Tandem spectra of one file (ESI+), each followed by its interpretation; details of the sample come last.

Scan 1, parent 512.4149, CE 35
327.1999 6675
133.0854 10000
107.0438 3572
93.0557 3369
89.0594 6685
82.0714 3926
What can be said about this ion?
C26H58NO8+; most likely C26H54O8 as [M+NH4]+. No structure assigned. Likely class: Organooxygen compounds. Retention 54 s.
Fragment ions: 327.1999: C14H31O8+ | 133.0854: C6H13O3+ | 89.0594: C4H9O2+
Chance of each structure for C26H54O8 [M+NH4]+: Dodecylheptaglycol, CCCCCCCCCCCCOCCOCCOCCOCCOCCOCCOCCO: 30% | CCCCCCCCCCC(C)OCCOCCOCCOCCOCCOCCOCCO (in silico): 5% | other: 65%

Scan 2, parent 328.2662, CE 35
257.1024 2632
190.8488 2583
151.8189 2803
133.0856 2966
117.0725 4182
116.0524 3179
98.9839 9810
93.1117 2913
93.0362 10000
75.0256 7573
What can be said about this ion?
No confident match or formula. Retention 68 s.

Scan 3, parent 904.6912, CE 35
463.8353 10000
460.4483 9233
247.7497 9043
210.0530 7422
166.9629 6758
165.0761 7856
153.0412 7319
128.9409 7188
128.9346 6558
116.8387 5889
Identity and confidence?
Unassigned. Retention 83 s.

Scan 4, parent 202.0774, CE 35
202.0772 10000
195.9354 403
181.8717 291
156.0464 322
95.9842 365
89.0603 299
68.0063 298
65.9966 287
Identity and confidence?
Unassigned. Retention 90 s.

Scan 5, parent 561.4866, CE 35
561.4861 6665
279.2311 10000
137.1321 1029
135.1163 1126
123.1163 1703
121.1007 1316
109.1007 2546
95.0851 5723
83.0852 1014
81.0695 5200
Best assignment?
Composition C36H65O4+; not identified further. Retention 99 s.
Fragment ions: 561.4861: C36H65O4+ (precursor) | 279.2311: C18H31O2+ | 137.1321: C10H17+ | 135.1163: C10H15+ | 123.1163: C9H15+ | 121.1007: C9H13+ | 109.1007: C8H13+ | 95.0851: C7H11+ | 83.0852: C6H11+ | 81.0695: C6H9+

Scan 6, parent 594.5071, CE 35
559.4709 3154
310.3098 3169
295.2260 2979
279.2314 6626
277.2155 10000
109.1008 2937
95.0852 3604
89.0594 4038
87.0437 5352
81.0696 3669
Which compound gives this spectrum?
Composition C36H68NO5+; not identified further. Retention 99 s.
Fragment ions: 559.4709: C36H63O4+ loss of H2O + NH3 | 310.3098: C20H40NO+ | 295.2260: C18H31O3+ | 279.2314: C18H31O2+ | 277.2155: C18H29O2+ | 109.1008: C8H13+ | 95.0852: C7H11+ | 87.0437: C4H7O2+ | 81.0696: C6H9+

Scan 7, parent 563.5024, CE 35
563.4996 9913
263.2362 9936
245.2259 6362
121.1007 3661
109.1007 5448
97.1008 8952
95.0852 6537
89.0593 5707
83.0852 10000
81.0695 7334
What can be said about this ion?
Composition C36H67O4+; not identified further. Retention 100 s.
Fragment ions: 563.4996: C36H67O4+ (precursor) | 263.2362: C18H31O+ | 245.2259: C18H29+ | 121.1007: C9H13+ | 109.1007: C8H13+ | 97.1008: C7H13+ | 95.0852: C7H11+ | 83.0852: C6H11+ | 81.0695: C6H9+

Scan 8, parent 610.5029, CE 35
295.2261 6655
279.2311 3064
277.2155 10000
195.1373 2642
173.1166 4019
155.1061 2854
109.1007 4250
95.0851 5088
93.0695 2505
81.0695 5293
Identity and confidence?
C36H68NO6+; most likely C36H64O6 as [M+NH4]+. No structure assigned. Likely class: Fatty Acyls. Retention 101 s.
Fragment ions: 295.2261: C18H31O3+ | 279.2311: C18H31O2+ | 277.2155: C18H29O2+ | 195.1373: C12H19O2+ | 173.1166: C9H17O3+ | 155.1061: C9H15O2+ | 109.1007: C8H13+ | 95.0851: C7H11+ | 93.0695: C7H9+ | 81.0695: C6H9+

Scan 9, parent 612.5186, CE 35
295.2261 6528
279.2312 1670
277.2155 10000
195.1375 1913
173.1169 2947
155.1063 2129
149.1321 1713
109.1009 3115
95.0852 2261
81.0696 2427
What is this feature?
C36H70NO6+; most likely C36H66O6 as [M+NH4]+. No structure assigned. Retention 101 s.
Fragment ions: 295.2261: C18H31O3+ | 279.2312: C18H31O2+ | 277.2155: C18H29O2+ | 195.1375: C12H19O2+ | 173.1169: C9H17O3+ | 155.1063: C9H15O2+ | 149.1321: C11H17+ | 109.1009: C8H13+ | 95.0852: C7H11+ | 81.0696: C6H9+

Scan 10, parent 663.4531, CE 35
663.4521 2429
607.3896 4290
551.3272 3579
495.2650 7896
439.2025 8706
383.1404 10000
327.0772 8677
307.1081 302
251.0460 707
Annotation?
Composition C42H64O4P+; not identified further. Likely class: Organic phosphoric acids and derivatives. Retention 101 s.
Fragment ions: 663.4521: C42H64O4P+ (precursor) | 607.3896: C38H56O4P+ loss of C4H8 | 551.3272: C34H48O4P+ | 495.2650: C30H40O4P+ | 439.2025: C26H32O4P+ | 383.1404: C22H24O4P+ | 327.0772: C18H16O4P+ | 251.0460: C12H12O4P+

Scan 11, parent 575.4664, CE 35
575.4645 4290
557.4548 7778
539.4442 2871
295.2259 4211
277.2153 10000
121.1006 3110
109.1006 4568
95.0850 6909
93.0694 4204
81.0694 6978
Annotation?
Tentative composition C36H63O5+. Retention 102 s.
Fragment ions: 575.4645: C36H63O5+ (precursor) | 557.4548: C36H61O4+ loss of H2O | 539.4442: C36H59O3+ loss of 2 H2O | 295.2259: C18H31O3+ | 277.2153: C18H29O2+ | 121.1006: C9H13+ | 109.1006: C8H13+ | 95.0850: C7H11+ | 93.0694: C7H9+ | 81.0694: C6H9+

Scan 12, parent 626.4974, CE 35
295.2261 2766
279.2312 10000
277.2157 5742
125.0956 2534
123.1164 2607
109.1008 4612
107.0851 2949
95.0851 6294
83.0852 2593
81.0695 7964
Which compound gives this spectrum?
Composition C36H68NO7+; not identified further. Likely class: Fatty Acyls. Retention 103 s.
Fragment ions: 295.2261: C18H31O3+ | 279.2312: C18H31O2+ | 277.2157: C18H29O2+ | 125.0956: C8H13O+ | 123.1164: C9H15+ | 109.1008: C8H13+ | 107.0851: C8H11+ | 95.0851: C7H11+ | 83.0852: C6H11+ | 81.0695: C6H9+

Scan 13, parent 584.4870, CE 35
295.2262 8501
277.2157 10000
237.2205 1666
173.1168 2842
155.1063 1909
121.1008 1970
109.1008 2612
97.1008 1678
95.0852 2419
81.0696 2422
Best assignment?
Tentative composition C34H66NO6+. Retention 103 s.
Fragment ions: 295.2262: C18H31O3+ | 277.2157: C18H29O2+ | 237.2205: C16H29O+ | 173.1168: C9H17O3+ | 155.1063: C9H15O2+ | 121.1008: C9H13+ | 109.1008: C8H13+ | 97.1008: C7H13+ | 95.0852: C7H11+ | 81.0696: C6H9+

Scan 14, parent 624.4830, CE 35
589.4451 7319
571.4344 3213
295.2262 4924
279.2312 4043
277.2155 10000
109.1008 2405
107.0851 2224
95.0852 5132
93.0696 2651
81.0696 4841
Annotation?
C36H66NO7+; most likely C36H62O7 as [M+NH4]+. No structure assigned. Retention 103 s.
Fragment ions: 589.4451: C36H61O6+ loss of H2O + NH3 | 571.4344: C36H59O5+ loss of 2 H2O + NH3 | 295.2262: C18H31O3+ | 279.2312: C18H31O2+ | 277.2155: C18H29O2+ | 109.1008: C8H13+ | 107.0851: C8H11+ | 95.0852: C7H11+ | 93.0696: C7H9+ | 81.0696: C6H9+

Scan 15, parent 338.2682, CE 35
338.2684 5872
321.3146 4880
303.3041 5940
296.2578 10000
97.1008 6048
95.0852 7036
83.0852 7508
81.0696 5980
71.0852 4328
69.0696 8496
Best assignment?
Composition C20H36NO3+; not identified further. Retention 106 s.
Fragment ions: 338.2684: C20H36NO3+ (precursor) | 296.2578: C18H34NO2+ loss of C2H2O | 97.1008: C7H13+ | 95.0852: C7H11+ | 83.0852: C6H11+ | 81.0696: C6H9+ | 71.0852: C5H11+ | 69.0696: C5H9+

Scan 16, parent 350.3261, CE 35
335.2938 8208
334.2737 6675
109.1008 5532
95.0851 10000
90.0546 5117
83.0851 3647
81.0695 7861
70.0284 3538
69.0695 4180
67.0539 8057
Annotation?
Composition C19H44NO4+; not identified further. Likely class: Organooxygen compounds. This ion alone may not settle the call. Retention 106 s.
Fragment ions: 109.1008: C8H13+ | 95.0851: C7H11+ | 83.0851: C6H11+ | 81.0695: C6H9+ | 69.0695: C5H9+ | 67.0539: C5H7+

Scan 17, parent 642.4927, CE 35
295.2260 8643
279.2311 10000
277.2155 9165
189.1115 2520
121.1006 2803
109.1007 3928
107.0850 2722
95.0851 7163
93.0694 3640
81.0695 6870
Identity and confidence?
Tentative composition C36H68NO8+. Retention 106 s.
Fragment ions: 295.2260: C18H31O3+ | 279.2311: C18H31O2+ | 277.2155: C18H29O2+ | 189.1115: C9H17O4+ | 121.1006: C9H13+ | 109.1007: C8H13+ | 107.0850: C8H11+ | 95.0851: C7H11+ | 93.0694: C7H9+ | 81.0695: C6H9+

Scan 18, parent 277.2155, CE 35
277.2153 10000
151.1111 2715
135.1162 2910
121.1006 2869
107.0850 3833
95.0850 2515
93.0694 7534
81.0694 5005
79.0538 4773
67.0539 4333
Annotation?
Composition C18H29O2+; not identified further. Retention 107 s.
Fragment ions: 277.2153: C18H29O2+ (precursor) | 151.1111: C10H15O+ | 135.1162: C10H15+ | 121.1006: C9H13+ | 107.0850: C8H11+ | 95.0850: C7H11+ | 93.0694: C7H9+ | 81.0694: C6H9+ | 79.0538: C6H7+ | 67.0539: C5H7+

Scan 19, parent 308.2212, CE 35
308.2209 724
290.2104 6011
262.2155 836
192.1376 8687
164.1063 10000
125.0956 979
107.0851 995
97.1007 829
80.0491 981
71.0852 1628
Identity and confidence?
Composition C18H30NO3+; not identified further. Retention 108 s.
Fragment ions: 308.2209: C18H30NO3+ (precursor) | 290.2104: C18H28NO2+ loss of H2O | 262.2155: C17H28NO+ loss of CH2O2 | 192.1376: C12H18NO+ | 164.1063: C10H14NO+ | 125.0956: C8H13O+ | 107.0851: C8H11+ | 97.1007: C7H13+ | 80.0491: C5H6N+ | 71.0852: C5H11+

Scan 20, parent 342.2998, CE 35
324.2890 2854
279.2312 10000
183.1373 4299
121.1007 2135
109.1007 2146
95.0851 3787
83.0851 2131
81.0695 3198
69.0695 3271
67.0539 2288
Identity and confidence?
Composition C20H40NO3+; not identified further. Retention 109 s.
Fragment ions: 324.2890: C20H38NO2+ loss of H2O | 279.2312: C18H31O2+ loss of C2H9NO | 183.1373: C11H19O2+ | 121.1007: C9H13+ | 109.1007: C8H13+ | 95.0851: C7H11+ | 83.0851: C6H11+ | 81.0695: C6H9+ | 69.0695: C5H9+ | 67.0539: C5H7+

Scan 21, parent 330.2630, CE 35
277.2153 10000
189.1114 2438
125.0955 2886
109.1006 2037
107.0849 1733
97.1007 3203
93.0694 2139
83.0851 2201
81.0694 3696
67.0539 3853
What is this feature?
C18H36NO4+; most likely C18H32O4 as [M+NH4]+. No structure assigned. Retention 110 s.
Fragment ions: 277.2153: C18H29O2+ loss of 2 H2O + NH3 | 189.1114: C9H17O4+ | 125.0955: C8H13O+ | 109.1006: C8H13+ | 107.0849: C8H11+ | 97.1007: C7H13+ | 93.0694: C7H9+ | 83.0851: C6H11+ | 81.0694: C6H9+ | 67.0539: C5H7+

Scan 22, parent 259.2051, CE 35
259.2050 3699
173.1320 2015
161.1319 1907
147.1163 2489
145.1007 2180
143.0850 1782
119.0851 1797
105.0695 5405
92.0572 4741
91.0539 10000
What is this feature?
Composition C18H27O+; not identified further. Likely class: Fatty Acyls. Retention 110 s.
Fragment ions: 259.2050: C18H27O+ (precursor) | 173.1320: C13H17+ loss of C5H10O | 161.1319: C12H17+ loss of C6H10O | 147.1163: C11H15+ | 145.1007: C11H13+ | 143.0850: C11H11+ | 119.0851: C9H11+ | 105.0695: C8H9+ | 91.0539: C7H7+

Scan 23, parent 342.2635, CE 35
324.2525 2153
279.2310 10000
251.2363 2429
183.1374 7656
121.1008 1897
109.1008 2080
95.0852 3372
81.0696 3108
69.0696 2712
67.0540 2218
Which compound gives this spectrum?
Composition C19H36NO4+; not identified further. Retention 111 s.
Fragment ions: 324.2525: C19H34NO3+ loss of H2O | 279.2310: C18H31O2+ loss of CH5NO2 | 251.2363: C17H31O+ loss of C2H5NO3 | 183.1374: C11H19O2+ | 121.1008: C9H13+ | 109.1008: C8H13+ | 95.0852: C7H11+ | 81.0696: C6H9+ | 69.0696: C5H9+ | 67.0540: C5H7+

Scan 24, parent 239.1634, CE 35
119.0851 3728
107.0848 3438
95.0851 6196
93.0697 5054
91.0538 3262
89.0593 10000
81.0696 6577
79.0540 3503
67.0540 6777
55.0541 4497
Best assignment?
Composition C14H23O3+; not identified further. Retention 112 s.
Fragment ions: 119.0851: C9H11+ | 107.0848: C8H11+ | 95.0851: C7H11+ | 93.0697: C7H9+ | 91.0538: C7H7+ | 81.0696: C6H9+ | 79.0540: C6H7+ | 67.0540: C5H7+ | 55.0541: C4H7+

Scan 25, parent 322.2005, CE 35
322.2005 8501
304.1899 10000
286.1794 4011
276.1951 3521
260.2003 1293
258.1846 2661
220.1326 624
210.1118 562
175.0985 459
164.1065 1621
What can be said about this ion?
C18H28NO4+; most likely C18H27NO4 as [M+H]+. No structure assigned. Retention 112 s.
Fragment ions: 322.2005: C18H28NO4+ (precursor) | 304.1899: C18H26NO3+ loss of H2O | 286.1794: C18H24NO2+ loss of 2 H2O | 276.1951: C17H26NO2+ loss of CH2O2 | 260.2003: C17H26NO+ loss of CH2O3 | 258.1846: C17H24NO+ loss of CH2O2 + H2O | 220.1326: C13H18NO2+ | 210.1118: C11H16NO3+ | 164.1065: C10H14NO+

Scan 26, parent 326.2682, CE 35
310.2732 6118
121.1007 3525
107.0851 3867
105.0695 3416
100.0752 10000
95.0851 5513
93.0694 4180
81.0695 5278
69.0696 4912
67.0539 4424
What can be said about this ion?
Tentative composition C19H36NO3+. Retention 113 s.
Fragment ions: 121.1007: C9H13+ | 107.0851: C8H11+ | 105.0695: C8H9+ | 100.0752: C5H10NO+ | 95.0851: C7H11+ | 93.0694: C7H9+ | 81.0695: C6H9+ | 69.0696: C5H9+ | 67.0539: C5H7+

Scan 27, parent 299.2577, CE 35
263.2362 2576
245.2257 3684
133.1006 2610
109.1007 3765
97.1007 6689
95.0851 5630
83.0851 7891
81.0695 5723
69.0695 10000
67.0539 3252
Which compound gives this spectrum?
Composition C18H35O3+; not identified further. Retention 113 s.
Fragment ions: 263.2362: C18H31O+ loss of 2 H2O | 245.2257: C18H29+ loss of 3 H2O | 133.1006: C10H13+ | 109.1007: C8H13+ | 97.1007: C7H13+ | 95.0851: C7H11+ | 83.0851: C6H11+ | 81.0695: C6H9+ | 69.0695: C5H9+ | 67.0539: C5H7+

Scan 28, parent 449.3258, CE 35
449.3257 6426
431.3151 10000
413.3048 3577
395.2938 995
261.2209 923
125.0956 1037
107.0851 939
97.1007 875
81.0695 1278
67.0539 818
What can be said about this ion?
Composition C27H45O5+; not identified further. Retention 114 s.
Fragment ions: 449.3257: C27H45O5+ (precursor) | 431.3151: C27H43O4+ loss of H2O | 413.3048: C27H41O3+ loss of 2 H2O | 395.2938: C27H39O2+ loss of 3 H2O | 261.2209: C18H29O+ | 125.0956: C8H13O+ | 107.0851: C8H11+ | 97.1007: C7H13+ | 81.0695: C6H9+ | 67.0539: C5H7+

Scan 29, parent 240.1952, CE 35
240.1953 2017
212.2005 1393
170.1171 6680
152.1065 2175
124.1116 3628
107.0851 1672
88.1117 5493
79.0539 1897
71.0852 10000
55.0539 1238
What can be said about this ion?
Level 3: related to the [M+H-H2O]+ ion of 3-hydroxynonanoyl amylamine, CCCCCCC(O)CC(=O)NCCCCC, with +O -H2 (+13.9793 Da). (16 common, 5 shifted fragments) Ion formula C14H26NO2+. The scaffold is a hypothesis. Retention 114 s.
Fragment ions: 240.1953: C14H26NO2+ (precursor) | 170.1171: C9H16NO2+ loss of C5H10 | 107.0851: C8H11+ | 88.1117: C5H14N+ | 79.0539: C6H7+ | 71.0852: C5H11+ | 55.0539: C4H7+

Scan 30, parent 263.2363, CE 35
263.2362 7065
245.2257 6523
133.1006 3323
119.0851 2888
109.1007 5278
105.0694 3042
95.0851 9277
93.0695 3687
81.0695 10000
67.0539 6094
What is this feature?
Composition C18H31O+; not identified further. Retention 115 s.
Fragment ions: 263.2362: C18H31O+ (precursor) | 245.2257: C18H29+ loss of H2O | 133.1006: C10H13+ | 119.0851: C9H11+ | 109.1007: C8H13+ | 105.0694: C8H9+ | 95.0851: C7H11+ | 93.0695: C7H9+ | 81.0695: C6H9+ | 67.0539: C5H7+

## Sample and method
Source: Homo sapiens
Instrument: Obitrap ID-X Tribrid
Sample: time: 872 days post-mortem; method: HILIC, positive ESI, metabolomics; material: tibial bone; decomposition stage: Skeletonised; clinical group: deceased body donor
Data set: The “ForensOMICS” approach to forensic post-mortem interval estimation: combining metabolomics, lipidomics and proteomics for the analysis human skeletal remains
